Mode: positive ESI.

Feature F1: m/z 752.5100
121.0646 = 115 "C8H9O+" / 131.0701 = 122 "C6H11O3+" / 133.0857 = 999 "C6H13O3+" / 147.0802 = 108 "C10H11O+" / 165.0907 = 193 "C10H13O2+" / 175.0962 = 101 "C8H15O4+" / 177.1119 = 356 "C8H17O4+" / 209.1169 = 94 "C12H17O3+" / 233.1896 = 398 "C16H25O+" / 259.2051 = 96 "C18H27O+" / 277.2157 = 834 "C18H29O2+" / 321.2419 = 135 "C20H33O3+" / 735.4880 = 91 "C38H71O13+ loss of NH3" / 752.5150 = 113 "C38H74NO13+ (precursor)"
What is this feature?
C38H74NO13+; most likely C38H70O13 as [M+NH4]+. No structure assigned. Eluted at 334 s.
Chance of each structure for C38H70O13 [M+NH4]+: CC(C)(C)CC(C)(C)c1ccc(OCCOCCOCCOCCOCCOCCOCCOCCOCCOCCOCCOCCO)cc1 0.48 | CCCCCCCCc1ccc(OCCOCCOCCOCCOCCOCCOCCOCCOCCOCCOCCOCCO)cc1 0.12 | not listed 0.40

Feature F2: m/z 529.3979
104.1067 = 461 "C5H14NO+" / 184.0731 = 999 "C9H12O4+•" / 511.3880 = 131 "C32H51N2O3+ loss of H2O" / 529.3986 = 293 "C32H53N2O4+ (precursor)"
What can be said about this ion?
Level 4: C32H53N2O4+. Eluted at 463 s.

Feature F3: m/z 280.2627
95.0852 = 116 "C7H11+" / 109.1009 = 134 "C8H13+" / 114.0910 = 69 "C6H12NO+" / 123.1166 = 96 "C9H15+" / 128.1068 = 83 "C7H14NO+" / 135.1167 = 76 "C10H15+" / 149.1323 = 86 "C11H17+" / 151.1480 = 79 "C11H19+" / 161.1323 = 76 / 165.1637 = 97 "C12H21+" / 179.1791 = 75 "C13H23+" / 245.2261 = 613 "C18H29+ loss of H2O + NH3" / 263.2366 = 879 "C18H31O+ loss of NH3" / 280.2628 = 999 "C18H34NO+ (precursor)"
Which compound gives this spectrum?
Composition C18H34NO+; not identified further. Class: Fatty Acyls. Eluted at 504 s.

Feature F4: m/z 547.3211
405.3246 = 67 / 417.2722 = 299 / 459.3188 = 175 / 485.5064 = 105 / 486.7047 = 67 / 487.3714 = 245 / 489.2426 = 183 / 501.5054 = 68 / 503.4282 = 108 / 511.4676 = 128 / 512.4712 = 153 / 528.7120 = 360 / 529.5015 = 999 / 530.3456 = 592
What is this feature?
No confident match or formula. Eluted at 758 s.

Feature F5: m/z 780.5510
184.0744 = 999 "C12H10NO+" / 596.5399 = 40 "C40H70NO2+" / 720.5351 = 316 / 721.5488 = 131 "C43H78O6P+ loss of CHNO2"
Which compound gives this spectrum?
Lipid PC 36:5 (C44H78NO8P, [M+H]+); chains and positions are not fixed. Eluted at 1029 s.

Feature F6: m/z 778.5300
146.9818 = 633 "C2H5NaO4P+" / 573.4873 = 322 "C37H65O4+" / 574.4911 = 50 / 595.4695 = 999 / 596.4733 = 166 / 719.4621 = 461 "C39H69NaO8P+ loss of C3H9N" / 720.4665 = 85 / 778.5348 = 231 "C42H78NNaO8P+ (precursor)"
Identity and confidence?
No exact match. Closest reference: PC 34:1 ([M+Na]+ 782.5670), shifted by -4.0313 (-H4). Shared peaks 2, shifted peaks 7. So [M+Na]+ of C42H78NO8P. Likely change: four fewer hydrogens (two more double bonds or rings). Eluted at 1056 s.

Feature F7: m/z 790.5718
184.0736 = 999 "C5H15NO4P+" / 550.3851 = 114 "C28H57NO7P+" / 605.6274 = 51 / 649.6088 = 291 / 662.6321 = 67
Which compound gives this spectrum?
ether phosphatidylcholine; PC O-38:7; C46H80NO7P; [M+H]+. Eluted at 1157 s.

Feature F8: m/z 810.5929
146.9815 = 999 "C2H5NaO4P+" / 184.0730 = 338 / 467.2523 = 64 "C23H41NaO6P+" / 605.5491 = 508 "C39H73O4+" / 606.5529 = 50 / 627.5303 = 808 "C39H72NaO4+" / 628.5362 = 79 / 751.5225 = 266 "C41H77NaO8P+ loss of C3H9N" / 810.5968 = 106 "C44H86NNaO8P+ (precursor)"
Annotation?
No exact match. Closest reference: PC 34:1 ([M+Na]+ 782.5670), shifted by +28.0313 (+C2H4). (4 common, 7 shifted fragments) That gives C44H86NO8P ([M+Na]+). Suggests C2H4 more (chain two carbons longer, or two methyls). The formula is firmer than the structure. Eluted at 1326 s.

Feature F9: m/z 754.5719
93.0694 = 52 "C7H9+" / 95.0851 = 89 "C7H11+" / 107.0851 = 50 "C8H11+" / 109.1009 = 60 "C8H13+" / 121.1009 = 81 "C9H13+" / 129.0544 = 56 "C6H9O3+" / 135.1166 = 59 "C10H15+" / 205.1947 = 41 "C15H25+" / 271.2415 = 49 "C20H31+" / 294.3147 = 159 "C20H40N+" / 363.2887 = 999 "C23H39O3+" / 392.2917 = 238 "C20H43NO4P+"
What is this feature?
Composition C43H81NO7P+; not identified further. Eluted at 1355 s.

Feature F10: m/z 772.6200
184.0721 = 999 "C5H15NO4P+" / 504.4281 = 91 / 631.6729 = 61 / 712.6497 = 176 / 713.6536 = 54
Best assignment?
Lipid: PC O-36:2 (C44H86NO7P, [M+H]+). Sum composition; the individual chains are not resolved. Eluted at 1366 s.

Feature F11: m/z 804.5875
91.0538 = 67 "C7H7+" / 93.0694 = 61 "C7H9+" / 95.0851 = 43 "C7H11+" / 107.0852 = 43 "C8H11+" / 119.0852 = 67 "C9H11+" / 121.1010 = 42 "C9H13+" / 131.0853 = 60 "C10H11+" / 133.1009 = 54 "C10H13+" / 145.1010 = 50 "C11H13+" / 184.0731 = 894 "C5H15NO4P+" / 185.0768 = 119 / 322.3461 = 160 "C22H44N+" / 385.2733 = 999 "C25H37O3+" / 420.3232 = 259 "C22H47NO4P+"
Best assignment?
Composition C47H83NO7P+; not identified further. Class: Glycerophospholipids. Eluted at 1370 s.

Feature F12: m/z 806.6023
91.0538 = 98 "C7H7+" / 93.0695 = 89 "C7H9+" / 95.0851 = 101 "C7H11+" / 119.0853 = 146 "C9H11+" / 121.1010 = 101 "C9H13+" / 129.0545 = 108 "C6H9O3+" / 131.0854 = 89 "C10H11+" / 133.1010 = 116 "C10H13+" / 203.1792 = 182 "C15H23+" / 269.2258 = 90 "C20H29+" / 348.3620 = 225 "C24H46N+" / 361.2732 = 999 "C23H37O3+" / 387.2889 = 236 "C25H39O3+" / 446.3386 = 446 "C24H49NO4P+"
What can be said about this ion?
Composition C47H85NO7P+; not identified further. Class: Glycerophospholipids. Eluted at 1386 s.

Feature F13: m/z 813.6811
184.0757 = 999 "C12H10NO+" / 651.7216 = 55 / 689.6809 = 59 / 753.6866 = 57 / 783.4745 = 121 / 784.3803 = 124 / 795.7821 = 223
Which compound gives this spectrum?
Lipid SM 42:2;O2 (C47H93N2O6P, [M+H]+); chains and positions are not fixed. Eluted at 1434 s.

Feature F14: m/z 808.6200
91.0538 = 94 "C7H7+" / 93.0695 = 72 "C7H9+" / 95.0851 = 81 "C7H11+" / 105.0695 = 85 "C8H9+" / 119.0853 = 148 "C9H11+" / 121.1010 = 82 "C9H13+" / 129.0545 = 105 "C6H9O3+" / 131.0854 = 73 "C10H11+" / 133.1010 = 98 "C10H13+" / 203.1792 = 198 "C15H23+" / 269.2260 = 83 "C20H29+" / 350.3776 = 258 "C24H48N+" / 361.2732 = 999 "C23H37O3+" / 448.3542 = 448 "C24H51NO4P+"
What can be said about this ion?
Composition C47H87NO7P+; not identified further. Class: Glycerophospholipids. Eluted at 1443 s.

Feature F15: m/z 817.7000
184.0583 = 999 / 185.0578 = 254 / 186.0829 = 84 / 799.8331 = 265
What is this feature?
Unknown. Eluted at 1464 s.

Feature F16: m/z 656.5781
95.0851 = 254 "C7H11+" / 109.1009 = 175 "C8H13+" / 137.1323 = 74 "C10H17+" / 155.1428 = 229 "C10H19O+" / 183.1741 = 202 "C12H23O+" / 211.2053 = 109 "C14H27O+" / 383.3151 = 95 "C23H43O4+" / 411.3461 = 703 "C25H47O4+" / 412.3500 = 113 / 439.3775 = 999 "C27H51O4+" / 440.3812 = 184 / 467.4085 = 714 "C29H55O4+" / 468.4122 = 141 / 638.6356 = 81
Which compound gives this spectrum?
Lipid: TG 36:0 (C39H74O6, [M+NH4]+). Sum composition; the individual chains are not resolved. Eluted at 1464 s.

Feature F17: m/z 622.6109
91.0765 = 59 / 153.8076 = 55 / 182.7942 = 57 / 236.2369 = 303 "C16H30N+" / 252.2694 = 106 / 253.9848 = 58 / 264.2680 = 999 "C18H34N+" / 266.0474 = 60 / 282.2786 = 208 "C18H36NO+" / 353.6771 = 55 / 370.6870 = 56 / 376.7770 = 56 / 570.0873 = 66 / 622.6132 = 280 "C40H80NO3+ (precursor)"
Identity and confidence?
[M+H]+ of Cer 40:1;O2, C40H79NO3 (rule-based lipid annotation). Eluted at 1473 s.

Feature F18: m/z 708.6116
95.0852 = 212 "C7H11+" / 109.1009 = 149 "C8H13+" / 137.1324 = 69 "C10H17+" / 155.1429 = 186 "C10H19O+" / 183.1742 = 125 "C12H23O+" / 263.2366 = 111 "C18H31O+" / 409.3309 = 131 "C25H45O4+" / 411.3462 = 999 "C25H47O4+" / 437.3621 = 91 "C27H49O4+" / 463.3778 = 122 "C29H51O4+" / 465.3935 = 134 "C29H53O4+" / 491.4091 = 790 "C31H55O4+" / 519.4404 = 707 "C33H59O4+" / 547.4719 = 111 "C35H63O4+"
Which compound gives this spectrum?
[M+NH4]+ of TG 40:2, C43H78O6 (rule-based lipid annotation). Eluted at 1479 s.

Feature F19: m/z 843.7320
184.0734 = 999 "C5H15NO4P+" / 561.5801 = 47 / 565.5118 = 65 / 587.5498 = 68 "C36H76O3P+" / 601.6857 = 55 / 615.5850 = 46 "C38H80O3P+" / 783.7072 = 56 "C47H96N2O4P+ loss of C2H4O2" / 824.9849 = 44 / 825.8579 = 434
Identity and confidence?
Lipid: SM 44:1;O2 (C49H99N2O6P, [M+H]+). Only the total of carbons and double bonds is known. Eluted at 1513 s.

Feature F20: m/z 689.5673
95.0852 = 26 "C7H11+" / 109.1009 = 17 "C8H13+" / 155.1429 = 20 "C10H19O+" / 183.1741 = 18 "C12H23O+" / 211.2055 = 16 "C14H27O+" / 411.3462 = 97 "C25H47O4+" / 433.3284 = 68 "C25H46NaO4+" / 439.3777 = 150 "C27H51O4+" / 461.3595 = 98 "C27H50NaO4+" / 467.4086 = 151 "C29H55O4+" / 489.3911 = 99 "C29H54NaO4+" / 495.4402 = 123 "C31H59O4+" / 517.4221 = 78 "C31H58NaO4+" / 689.5682 = 999 "C41H78NaO6+ (precursor)"
Identity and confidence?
Best ion formula, uncertain: C41H78NaO6+. Eluted at 1516 s.

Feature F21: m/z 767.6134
301.2135 = 17 "C18H30NaO2+" / 465.3932 = 32 "C29H53O4+" / 467.4084 = 106 "C29H55O4+" / 487.3748 = 25 "C29H52NaO4+" / 489.3918 = 139 / 490.3951 = 18 / 511.3750 = 64 "C31H52NaO4+" / 517.4245 = 45 "C33H57O4+" / 539.4057 = 49 "C33H56NaO4+" / 545.4552 = 42 "C35H61O4+" / 567.4374 = 43 "C35H60NaO4+" / 573.4862 = 39 / 595.4691 = 45 "C37H64NaO4+" / 767.6146 = 999 "C47H84NaO6+ (precursor)"
Annotation?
C47H84NaO6+; most likely C47H84O6 as [M+Na]+. No structure assigned. Class: Glycerolipids. Eluted at 1536 s.

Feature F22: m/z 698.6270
95.0851 = 288 "C7H11+" / 109.1009 = 198 "C8H13+" / 155.1428 = 141 "C10H19O+" / 211.2053 = 128 "C14H27O+" / 311.2937 = 204 "C20H39O2+" / 312.2973 = 203 / 425.3616 = 717 "C26H49O4+" / 439.3774 = 700 "C27H51O4+" / 453.3928 = 999 "C28H53O4+" / 467.4084 = 299 "C29H55O4+" / 481.4244 = 632 "C30H57O4+" / 495.4400 = 298 "C31H59O4+" / 509.4554 = 599 "C32H61O4+" / 523.4715 = 157 "C33H63O4+"
What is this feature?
Level 3: TG 39:0 | C42H80O6 | [M+NH4]+. Eluted at 1539 s.

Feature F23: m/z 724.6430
95.0851 = 330 "C7H11+" / 109.1008 = 250 "C8H13+" / 425.3615 = 999 "C26H49O4+" / 439.3772 = 252 "C27H51O4+" / 451.3776 = 497 "C28H51O4+" / 453.3927 = 404 "C28H53O4+" / 465.3929 = 663 "C29H53O4+" / 479.4084 = 561 "C30H55O4+" / 481.4241 = 270 "C30H57O4+" / 493.4244 = 261 "C31H57O4+" / 507.4396 = 444 "C32H59O4+" / 521.4554 = 304 "C33H61O4+" / 535.4708 = 432 "C34H63O4+" / 563.5023 = 335 "C36H67O4+"
What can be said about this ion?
triacylglycerol; TG 41:1; C44H82O6; [M+NH4]+. Eluted at 1543 s.

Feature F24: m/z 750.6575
95.0850 = 243 "C7H11+" / 109.1008 = 156 "C8H13+" / 123.1165 = 112 "C9H15+" / 155.1427 = 91 "C10H19O+" / 263.2364 = 116 "C18H31O+" / 451.3774 = 198 "C28H51O4+" / 453.3924 = 999 "C28H53O4+" / 479.4083 = 91 "C30H55O4+" / 491.4085 = 432 "C31H55O4+" / 505.4239 = 308 "C32H57O4+" / 519.4399 = 173 "C33H59O4+" / 533.4548 = 212 "C34H61O4+" / 547.4709 = 248 "C35H63O4+" / 561.4865 = 383 "C36H65O4+"
Which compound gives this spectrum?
Lipid: TG 43:2 (C46H84O6, [M+NH4]+). Eluted at 1545 s.

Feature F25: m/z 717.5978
95.0851 = 20 "C7H11+" / 109.1007 = 14 "C8H13+" / 155.1428 = 15 "C10H19O+" / 183.1736 = 11 "C12H23O+" / 211.2054 = 18 "C14H27O+" / 439.3771 = 126 "C27H51O4+" / 461.3590 = 98 "C27H50NaO4+" / 467.4081 = 158 "C29H55O4+" / 489.3906 = 110 "C29H54NaO4+" / 495.4398 = 88 "C31H59O4+" / 517.4216 = 62 "C31H58NaO4+" / 523.4712 = 85 "C33H63O4+" / 545.4527 = 56 "C33H62NaO4+" / 717.5988 = 999 "C43H82NaO6+ (precursor)"
Best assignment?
C43H82NaO6+; most likely C43H82O6 as [M+Na]+. No structure assigned. Class: Glycerolipids. Eluted at 1559 s.

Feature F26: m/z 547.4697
93.0694 = 72 "C7H9+" / 95.0851 = 440 "C7H11+" / 97.1008 = 98 "C7H13+" / 107.0851 = 71 "C8H11+" / 109.1008 = 349 "C8H13+" / 111.1165 = 79 "C8H15+" / 121.1009 = 131 "C9H13+" / 123.1165 = 208 "C9H15+" / 135.1165 = 133 "C10H15+" / 137.1322 = 101 "C10H17+" / 149.1321 = 76 "C11H17+" / 211.2052 = 136 "C14H27O+" / 263.2364 = 194 "C18H31O+" / 547.4709 = 999 "C35H63O4+ (precursor)"
Annotation?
Composition C35H63O4+; not identified further. Class: Glycerolipids. Eluted at 1566 s.

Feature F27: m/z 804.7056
95.0852 = 381 "C7H11+" / 109.1009 = 281 "C8H13+" / 121.1010 = 168 "C9H13+" / 123.1166 = 169 "C9H15+" / 505.4247 = 395 "C32H57O4+" / 507.4400 = 999 "C32H59O4+" / 508.4431 = 211 / 509.4557 = 454 "C32H61O4+" / 519.4404 = 198 "C33H59O4+" / 545.4555 = 498 "C35H61O4+" / 559.4713 = 326 "C36H63O4+" / 561.4871 = 260 "C36H65O4+" / 587.5025 = 217 "C38H67O4+" / 601.5181 = 283 "C39H69O4+"
Best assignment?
triacylglycerol; TG 47:3; C50H90O6; [M+NH4]+. Eluted at 1586 s.

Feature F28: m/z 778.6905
95.0851 = 478 "C7H11+" / 109.1009 = 358 "C8H13+" / 121.1009 = 185 "C9H13+" / 123.1165 = 226 "C9H15+" / 479.4086 = 352 "C30H55O4+" / 481.4245 = 999 "C30H57O4+" / 505.4242 = 480 "C32H57O4+" / 507.4396 = 179 "C32H59O4+" / 519.4402 = 422 "C33H59O4+" / 521.4559 = 383 "C33H61O4+" / 522.5237 = 178 "C34H68NO2+" / 533.4556 = 299 "C34H61O4+" / 561.4869 = 383 "C36H65O4+" / 575.5021 = 265 "C37H67O4+"
Best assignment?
[M+NH4]+ of TG 45:2, C48H88O6 (rule-based lipid annotation). Sum composition; the individual chains are not resolved. Eluted at 1591 s.

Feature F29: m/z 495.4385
95.0850 = 396 "C7H11+" / 97.1007 = 105 "C7H13+" / 109.1008 = 326 "C8H13+" / 111.1164 = 63 "C8H15+" / 123.1165 = 153 "C9H15+" / 137.1322 = 74 "C10H17+" / 151.1476 = 20 "C11H19+" / 165.1634 = 30 "C12H21+" / 183.1739 = 136 "C12H23O+" / 193.1944 = 24 "C14H25+" / 211.2052 = 162 "C14H27O+" / 239.2366 = 70 "C16H31O+" / 439.2021 = 35 / 495.4395 = 999 "C31H59O4+ (precursor)"
Annotation?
Composition C31H59O4+; not identified further. Class: Glycerolipids. Eluted at 1596 s.

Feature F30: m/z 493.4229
95.0851 = 394 "C7H11+" / 97.1007 = 126 "C7H13+" / 109.1008 = 220 "C8H13+" / 111.1164 = 67 "C8H15+" / 121.1009 = 190 "C9H13+" / 123.1165 = 97 "C9H15+" / 135.1165 = 168 "C10H15+" / 137.1322 = 103 "C10H17+" / 149.1322 = 77 "C11H17+" / 155.1427 = 237 "C10H19O+" / 209.1894 = 46 "C14H25O+" / 211.2052 = 47 "C14H27O+" / 265.2519 = 112 "C18H33O+" / 493.4243 = 999 "C31H57O4+ (precursor)"
Best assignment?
Composition C31H57O4+; not identified further. Class: Glycerolipids. Eluted at 1599 s.

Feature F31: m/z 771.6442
95.0851 = 24 "C7H11+" / 467.4083 = 125 "C29H55O4+" / 489.3910 = 83 / 493.4244 = 105 "C31H57O4+" / 495.4393 = 29 "C31H59O4+" / 515.4063 = 85 "C31H56NaO4+" / 521.4554 = 75 "C33H61O4+" / 523.4719 = 21 "C33H63O4+" / 543.4372 = 56 "C33H60NaO4+" / 549.4863 = 53 "C35H65O4+" / 571.4690 = 44 "C35H64NaO4+" / 577.5179 = 58 "C37H69O4+" / 599.5000 = 38 "C37H68NaO4+" / 771.6459 = 999 "C47H88NaO6+ (precursor)"
Best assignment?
C47H88NaO6+; most likely C47H88O6 as [M+Na]+. No structure assigned. Class: Glycerolipids. Eluted at 1601 s.

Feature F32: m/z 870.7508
93.0694 = 96 "C7H9+" / 95.0850 = 283 "C7H11+" / 109.1009 = 190 "C8H13+" / 121.1009 = 177 "C9H13+" / 123.1165 = 149 "C9H15+" / 135.1166 = 161 "C10H15+" / 237.2210 = 122 "C16H29O+" / 263.2363 = 197 "C18H31O+" / 571.4703 = 97 "C37H63O4+" / 573.4863 = 999 "C37H65O4+" / 574.4901 = 422 / 599.5026 = 537 "C39H67O4+" / 600.5063 = 325 / 854.7286 = 105
Best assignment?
[M+NH4]+ of TG 52:5, C55H96O6 (rule-based lipid annotation). Sum composition; the individual chains are not resolved. Eluted at 1609 s.

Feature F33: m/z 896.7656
95.0850 = 308 "C7H11+" / 109.1009 = 208 "C8H13+" / 121.1009 = 158 "C9H13+" / 123.1166 = 169 "C9H15+" / 133.1009 = 92 "C10H13+" / 135.1166 = 115 "C10H15+" / 147.1165 = 92 "C11H15+" / 161.1324 = 96 "C12H17+" / 263.2363 = 244 "C18H31O+" / 337.2735 = 99 "C21H37O3+" / 598.4899 = 108 / 599.5027 = 826 "C39H67O4+" / 600.5063 = 999 / 880.7458 = 310 "C57H100O6+•"
What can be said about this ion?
[M+NH4]+ of TG 54:6, C57H98O6 (rule-based lipid annotation). Eluted at 1613 s.

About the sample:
Sample origin: Homo sapiens
MS platform: LTQ Velos ETD
Run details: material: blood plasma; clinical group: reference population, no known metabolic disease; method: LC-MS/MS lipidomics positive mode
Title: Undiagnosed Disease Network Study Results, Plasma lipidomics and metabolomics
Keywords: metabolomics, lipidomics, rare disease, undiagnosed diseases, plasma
